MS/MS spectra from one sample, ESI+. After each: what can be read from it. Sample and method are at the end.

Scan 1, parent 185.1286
VS (60-100%): [72.081 [C4H10N+]]
S (25-60%): [185.128 [precursor]]
M (5-25%): [55.055 [C4H7+] / 58.066 [C3H8N+] / 74.097 [C4H12N+] / 86.097 [C5H12N+ (C4H5NO2 lost)] / 143.082 [C6H11N2O2+ (C3H6 lost)] / 157.134 [C8H17N2O+ (CO lost)]]
W (0-5%): [115.087]
Assignment: C9H17N2O2+; most likely C9H16N2O2 as [M+H]+. No structure assigned. Estimated probability 0.99. Elutes at 2.3 min.
Possible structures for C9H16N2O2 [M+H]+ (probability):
- 5-propan-2-yl-3-propylimidazolidine-2,4-dione, CCCN1C(=O)NC(C(C)C)C1=O, p=14%
- something else, p=86%

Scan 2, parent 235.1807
VS (60-100%): [86.097 [C5H12N+]]
S (25-60%): [105.070 [C8H9+] / 122.097 [C8H12N+]]
Assignment: C14H23N2O+; most likely C14H22N2O as [M+H]+. No structure assigned. Class: Carboxylic acids and derivatives. Estimated probability 0.99. Elutes at 2.3 min.

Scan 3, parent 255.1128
VS (60-100%): [237.102 [C15H13N2O+ (H2O lost)]]
S (25-60%): [170.060 [C11H8NO+ (C4H7NO lost)]]
M (5-25%): [255.113 [precursor]]
W (0-5%): [142.065 [C10H8N+] / 209.108]
Assignment: C15H15N2O2+; most likely C15H14N2O2 as [M+H]+. No structure assigned. Estimated probability 0.86. Elutes at 2.3 min.

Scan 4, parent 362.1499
VS (60-100%): [158.084 [C10H10N2+•]]
S (25-60%): [132.081 [C9H10N+] / 185.071 [C11H9N2O+] / 231.076 [C12H11N2O3+] / 362.151 [precursor]]
M (5-25%): [70.066 [C4H8N+] / 74.097 / 116.070 [C5H10NO2+] / 118.065 [C8H8N+] / 130.065 [C9H8N+] / 132.044 [C8H6NO+] / 146.060 [C9H8NO+] / 158.060 [C10H8NO+] / 175.086 [C10H11N2O+] / 199.086 [C12H11N2O+] / 213.067 [C12H9N2O2+] / 245.093 [C13H13N2O3+] / 316.142]
W (0-5%): [144.081 [C10H10N+] / 168.081 [C12H10N+] / 183.091 / 299.118]
Assignment: C21H20N3O3+; most likely C21H19N3O3 as [M+H]+. No structure assigned. Estimated probability 0.97. Elutes at 2.3 min.

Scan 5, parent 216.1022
VS (60-100%): [199.075 [C13H11O2+ (NH3 lost)] / 216.102 [precursor]]
S (25-60%): [105.034 [C7H5O+]]
M (5-25%): [56.050 [C3H6N+] / 57.071 [C4H9+] / 86.061 [C4H8NO+] / 138.055 [C7H8NO2+ (C6H6 lost)] / 143.086 [C11H11+ (C2H3NO2 lost)] / 153.070 [C12H9+ (CH5NO2 lost)] / 155.086 [C12H11+ (CH3NO2 lost)] / 159.080 [C11H11O+ (C2H3NO lost)] / 171.080 [C12H11O+ (CH3NO lost)] / 187.075 [C12H11O2+ (CH3N lost)] / 188.126 / 198.091 [C13H12NO+ (H2O lost)]]
W (0-5%): [70.066 / 110.060 / 121.028 [C7H5O2+ (C6H9N lost)] / 157.065 [C11H9O+ (C2H5NO lost)] / 181.065 / 188.107]
Assignment: C13H14NO2+; most likely C13H13NO2 as [M+H]+. No structure assigned. Estimated probability 0.81. Elutes at 2.3 min.

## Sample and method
Organism or sample type: Bacillus subtilis
Treatment: asulam
Study: ChemProp2-Xenobiotic Metabolism
Tags: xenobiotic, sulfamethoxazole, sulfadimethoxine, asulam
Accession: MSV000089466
